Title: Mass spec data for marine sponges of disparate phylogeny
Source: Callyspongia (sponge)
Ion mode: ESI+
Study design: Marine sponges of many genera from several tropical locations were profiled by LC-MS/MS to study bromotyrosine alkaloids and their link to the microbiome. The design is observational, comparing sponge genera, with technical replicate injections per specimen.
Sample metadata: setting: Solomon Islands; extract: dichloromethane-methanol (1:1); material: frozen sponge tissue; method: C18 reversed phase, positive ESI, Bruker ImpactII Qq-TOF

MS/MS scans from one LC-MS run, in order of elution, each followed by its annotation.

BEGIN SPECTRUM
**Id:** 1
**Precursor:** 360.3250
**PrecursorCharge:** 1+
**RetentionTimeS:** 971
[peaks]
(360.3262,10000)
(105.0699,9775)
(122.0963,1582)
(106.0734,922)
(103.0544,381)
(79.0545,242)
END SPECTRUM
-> Neutral formula C24H41NO ([M+H]+); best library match C16 0 N-Acyl 2-phenylethylamine, SMILES CCCCCCCCCCCCCCCC(=O)NCCc1ccccc1. Branching and double-bond position are not determined by this spectrum.

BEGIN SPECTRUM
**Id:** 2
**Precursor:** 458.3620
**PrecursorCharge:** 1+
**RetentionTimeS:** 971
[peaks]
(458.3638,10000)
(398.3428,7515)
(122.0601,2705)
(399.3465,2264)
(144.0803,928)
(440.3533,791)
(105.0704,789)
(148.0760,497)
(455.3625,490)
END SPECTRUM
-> The ion is C29H48NO3+. (p = 0.95)

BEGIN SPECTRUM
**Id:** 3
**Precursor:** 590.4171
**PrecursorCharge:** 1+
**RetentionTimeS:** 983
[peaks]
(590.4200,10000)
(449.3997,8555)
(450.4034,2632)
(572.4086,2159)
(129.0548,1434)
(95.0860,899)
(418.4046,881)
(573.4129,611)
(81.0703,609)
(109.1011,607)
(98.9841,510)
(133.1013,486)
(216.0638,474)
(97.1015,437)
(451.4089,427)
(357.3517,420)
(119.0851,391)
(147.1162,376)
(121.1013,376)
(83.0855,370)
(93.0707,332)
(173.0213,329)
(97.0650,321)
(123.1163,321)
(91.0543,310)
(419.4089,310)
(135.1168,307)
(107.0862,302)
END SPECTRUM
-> Likely formula C31H60NO7P ([M+H]+, ion C31H61NO7P+). (p = 0.93)

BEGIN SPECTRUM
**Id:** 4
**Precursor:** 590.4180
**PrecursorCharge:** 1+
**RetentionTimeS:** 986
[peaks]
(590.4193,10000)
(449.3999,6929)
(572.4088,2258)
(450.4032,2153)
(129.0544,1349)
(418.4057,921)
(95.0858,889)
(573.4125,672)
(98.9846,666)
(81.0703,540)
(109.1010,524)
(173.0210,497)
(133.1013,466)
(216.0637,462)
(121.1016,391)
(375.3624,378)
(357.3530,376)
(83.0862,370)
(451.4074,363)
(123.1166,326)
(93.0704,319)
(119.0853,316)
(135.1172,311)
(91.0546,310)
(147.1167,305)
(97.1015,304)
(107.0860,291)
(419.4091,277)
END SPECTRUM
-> Likely formula C31H60NO7P ([M+H]+, ion C31H61NO7P+). Likely class: Glycerophospholipids. (p = 0.93)

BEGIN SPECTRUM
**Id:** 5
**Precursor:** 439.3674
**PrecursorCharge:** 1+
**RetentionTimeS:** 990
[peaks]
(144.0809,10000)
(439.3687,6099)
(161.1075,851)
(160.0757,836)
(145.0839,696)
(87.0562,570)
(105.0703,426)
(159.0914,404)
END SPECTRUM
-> The ion is C29H47N2O+. Likely class: Indoles and derivatives. (p = 0.99)

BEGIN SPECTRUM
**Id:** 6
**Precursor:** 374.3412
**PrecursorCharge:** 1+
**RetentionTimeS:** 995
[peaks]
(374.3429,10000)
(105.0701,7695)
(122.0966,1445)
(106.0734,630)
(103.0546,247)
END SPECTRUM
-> Likely formula C25H43NO ([M+H]+, ion C25H44NO+). Likely class: Fatty Acyls. (p = 1.00)

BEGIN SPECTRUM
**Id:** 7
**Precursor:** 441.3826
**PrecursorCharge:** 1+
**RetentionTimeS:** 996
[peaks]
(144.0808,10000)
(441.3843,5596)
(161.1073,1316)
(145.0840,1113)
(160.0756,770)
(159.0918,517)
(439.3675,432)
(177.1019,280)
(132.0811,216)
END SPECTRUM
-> Likely formula C29H48N2O ([M+H]+, ion C29H49N2O+). (p = 0.98).
Ranked candidates for C29H48N2O [M+H]+: 30% n-nonadecanoyltryptamine, CCCCCCCCCCCCCCCCCCC(=O)NCCc1c[nH]c2ccccc12; 70% something else

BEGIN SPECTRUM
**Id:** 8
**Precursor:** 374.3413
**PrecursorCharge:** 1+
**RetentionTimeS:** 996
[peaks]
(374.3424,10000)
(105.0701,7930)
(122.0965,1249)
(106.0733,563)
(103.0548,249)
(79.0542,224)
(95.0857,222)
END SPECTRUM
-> Likely formula C25H43NO ([M+H]+, ion C25H44NO+). Likely class: Fatty Acyls. (p = 1.00)

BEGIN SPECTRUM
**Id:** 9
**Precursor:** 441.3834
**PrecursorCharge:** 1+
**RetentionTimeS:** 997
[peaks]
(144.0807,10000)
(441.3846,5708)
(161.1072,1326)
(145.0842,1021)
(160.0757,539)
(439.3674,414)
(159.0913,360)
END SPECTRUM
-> Likely formula C29H48N2O ([M+H]+, ion C29H49N2O+). (p = 0.98).
Ranked candidates for C29H48N2O [M+H]+: 30% n-nonadecanoyltryptamine, CCCCCCCCCCCCCCCCCCC(=O)NCCc1c[nH]c2ccccc12; 70% something else

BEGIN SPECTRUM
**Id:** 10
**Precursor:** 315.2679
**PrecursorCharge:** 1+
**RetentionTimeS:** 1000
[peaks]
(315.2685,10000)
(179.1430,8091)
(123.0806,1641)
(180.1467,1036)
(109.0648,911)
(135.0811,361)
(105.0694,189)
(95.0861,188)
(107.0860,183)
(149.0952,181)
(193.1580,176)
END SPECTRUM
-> The ion is C22H35O+. (p = 0.92).
Ranked candidates for C22H34O [M+H]+: 11% CCCCCC1=CC2=C(C(C)C1)C1C=C(C)CCC1C(C)(C)O2; 11% CC(C)=CCCC(C)=CCC1CC(CC=C(C)C)C(C)=CC1=O; 78% something else

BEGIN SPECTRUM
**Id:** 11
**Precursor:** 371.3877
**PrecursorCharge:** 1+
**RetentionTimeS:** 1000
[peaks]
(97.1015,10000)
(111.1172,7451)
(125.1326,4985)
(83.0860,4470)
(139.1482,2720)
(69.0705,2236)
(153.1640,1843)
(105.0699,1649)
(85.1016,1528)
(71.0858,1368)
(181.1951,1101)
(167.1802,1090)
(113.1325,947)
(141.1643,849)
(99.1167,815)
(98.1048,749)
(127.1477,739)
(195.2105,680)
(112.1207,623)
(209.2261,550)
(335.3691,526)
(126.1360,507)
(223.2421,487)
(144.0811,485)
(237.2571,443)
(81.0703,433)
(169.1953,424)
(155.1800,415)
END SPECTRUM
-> Likely formula C24H50O2 ([M+H]+, ion C24H51O2+). (p = 0.96).
Ranked candidates for C24H50O2 [M+H]+: 7% 1,24-Tetracosanediol, OCCCCCCCCCCCCCCCCCCCCCCCCO; 6% tetracosane-1,14-diol, CCCCCCCCCCC(O)CCCCCCCCCCCCCO; 4% tetracosane-1,15-diol, CCCCCCCCCC(O)CCCCCCCCCCCCCCO; 4% tetracosane-1,12-diol, CCCCCCCCCCCCC(O)CCCCCCCCCCCO; 3% tetracosane-1,19-diol, CCCCCC(O)CCCCCCCCCCCCCCCCCCO; 76% something else

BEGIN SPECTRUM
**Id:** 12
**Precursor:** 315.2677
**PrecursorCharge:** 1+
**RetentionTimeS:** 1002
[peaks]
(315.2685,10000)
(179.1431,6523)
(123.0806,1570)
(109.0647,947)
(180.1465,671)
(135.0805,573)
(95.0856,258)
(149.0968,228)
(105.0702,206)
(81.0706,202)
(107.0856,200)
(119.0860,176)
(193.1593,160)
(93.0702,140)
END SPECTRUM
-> The ion is C22H35O+. (p = 0.92).
Ranked candidates for C22H34O [M+H]+: 11% CCCCCC1=CC2=C(C(C)C1)C1C=C(C)CCC1C(C)(C)O2; 11% CC(C)=CCCC(C)=CCC1CC(CC=C(C)C)C(C)=CC1=O; 78% something else

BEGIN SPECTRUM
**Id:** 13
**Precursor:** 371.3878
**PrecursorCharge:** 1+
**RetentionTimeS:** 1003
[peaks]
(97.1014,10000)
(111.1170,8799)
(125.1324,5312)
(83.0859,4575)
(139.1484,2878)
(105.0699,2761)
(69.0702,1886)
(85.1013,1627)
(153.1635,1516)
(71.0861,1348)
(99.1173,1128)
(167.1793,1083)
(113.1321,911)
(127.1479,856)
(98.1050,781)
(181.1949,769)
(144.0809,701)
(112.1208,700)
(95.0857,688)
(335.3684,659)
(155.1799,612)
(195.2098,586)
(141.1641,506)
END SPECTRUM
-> Likely formula C24H50O2 ([M+H]+, ion C24H51O2+). Likely class: Fatty Acyls. (p = 0.97).
Ranked candidates for C24H50O2 [M+H]+: 7% 1,24-Tetracosanediol, OCCCCCCCCCCCCCCCCCCCCCCCCO; 6% tetracosane-1,14-diol, CCCCCCCCCCC(O)CCCCCCCCCCCCCO; 4% tetracosane-1,15-diol, CCCCCCCCCC(O)CCCCCCCCCCCCCCO; 4% tetracosane-1,12-diol, CCCCCCCCCCCCC(O)CCCCCCCCCCCO; 3% tetracosane-1,19-diol, CCCCCC(O)CCCCCCCCCCCCCCCCCCO; 76% something else

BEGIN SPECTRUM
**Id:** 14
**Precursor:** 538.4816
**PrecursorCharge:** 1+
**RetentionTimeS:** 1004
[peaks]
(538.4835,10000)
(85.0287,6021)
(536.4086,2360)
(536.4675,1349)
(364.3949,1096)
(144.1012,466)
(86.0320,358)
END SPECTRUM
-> The ion is C33H64NO4+. (p = 0.94)

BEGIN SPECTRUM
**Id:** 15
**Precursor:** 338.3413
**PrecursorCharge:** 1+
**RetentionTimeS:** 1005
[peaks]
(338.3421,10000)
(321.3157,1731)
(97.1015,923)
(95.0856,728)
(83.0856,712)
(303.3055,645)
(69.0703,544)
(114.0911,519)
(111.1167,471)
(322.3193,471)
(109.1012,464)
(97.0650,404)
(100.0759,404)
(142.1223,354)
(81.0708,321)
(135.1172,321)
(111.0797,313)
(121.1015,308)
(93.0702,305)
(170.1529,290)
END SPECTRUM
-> Likely formula C22H43NO ([M+H]+, ion C22H44NO+). Likely class: Fatty Acyls. (p = 0.94)

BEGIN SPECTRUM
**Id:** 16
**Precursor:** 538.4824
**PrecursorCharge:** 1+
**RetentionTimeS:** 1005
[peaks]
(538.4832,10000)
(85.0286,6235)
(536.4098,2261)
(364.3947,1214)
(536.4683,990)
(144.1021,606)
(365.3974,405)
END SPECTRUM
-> The ion is C33H64NO4+. Likely class: Fatty Acyls. (p = 0.94)

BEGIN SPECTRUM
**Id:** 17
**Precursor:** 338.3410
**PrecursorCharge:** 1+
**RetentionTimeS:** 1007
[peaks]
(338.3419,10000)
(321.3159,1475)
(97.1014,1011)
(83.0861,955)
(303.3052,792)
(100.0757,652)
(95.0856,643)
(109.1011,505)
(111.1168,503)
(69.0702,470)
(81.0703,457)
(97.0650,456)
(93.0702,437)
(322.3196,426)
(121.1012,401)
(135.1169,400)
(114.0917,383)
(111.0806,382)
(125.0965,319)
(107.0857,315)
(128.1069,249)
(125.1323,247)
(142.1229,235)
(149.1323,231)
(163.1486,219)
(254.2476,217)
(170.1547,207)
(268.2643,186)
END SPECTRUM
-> The ion is C22H44NO+. (p = 1.00)

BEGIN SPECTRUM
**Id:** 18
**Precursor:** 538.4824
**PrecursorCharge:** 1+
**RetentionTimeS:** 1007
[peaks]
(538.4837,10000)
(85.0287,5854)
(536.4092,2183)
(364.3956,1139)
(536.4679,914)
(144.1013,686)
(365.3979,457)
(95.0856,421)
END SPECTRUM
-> The ion is C33H64NO4+. Likely class: Fatty Acyls. (p = 0.94)

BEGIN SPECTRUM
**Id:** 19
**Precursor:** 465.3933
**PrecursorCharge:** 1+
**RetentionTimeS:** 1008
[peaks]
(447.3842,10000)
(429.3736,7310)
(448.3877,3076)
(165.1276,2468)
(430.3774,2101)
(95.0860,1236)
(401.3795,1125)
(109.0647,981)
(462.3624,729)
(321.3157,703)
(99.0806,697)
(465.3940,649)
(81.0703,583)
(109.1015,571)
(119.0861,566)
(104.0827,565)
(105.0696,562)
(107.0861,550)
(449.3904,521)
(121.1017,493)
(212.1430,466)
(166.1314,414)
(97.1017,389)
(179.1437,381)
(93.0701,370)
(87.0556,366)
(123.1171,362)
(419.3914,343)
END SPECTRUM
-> The ion is C29H53O4+. (p = 0.95)

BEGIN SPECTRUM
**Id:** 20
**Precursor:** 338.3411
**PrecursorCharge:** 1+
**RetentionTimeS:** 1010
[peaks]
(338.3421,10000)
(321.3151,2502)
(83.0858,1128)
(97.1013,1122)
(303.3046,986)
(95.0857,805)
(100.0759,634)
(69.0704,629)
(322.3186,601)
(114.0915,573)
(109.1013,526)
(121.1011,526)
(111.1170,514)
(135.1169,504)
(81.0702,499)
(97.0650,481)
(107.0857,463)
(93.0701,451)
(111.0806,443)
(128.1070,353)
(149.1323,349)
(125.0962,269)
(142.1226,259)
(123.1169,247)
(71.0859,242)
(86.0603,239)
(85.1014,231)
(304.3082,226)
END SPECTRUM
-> The ion is C22H44NO+. Likely class: Fatty Acyls. (p = 1.00)
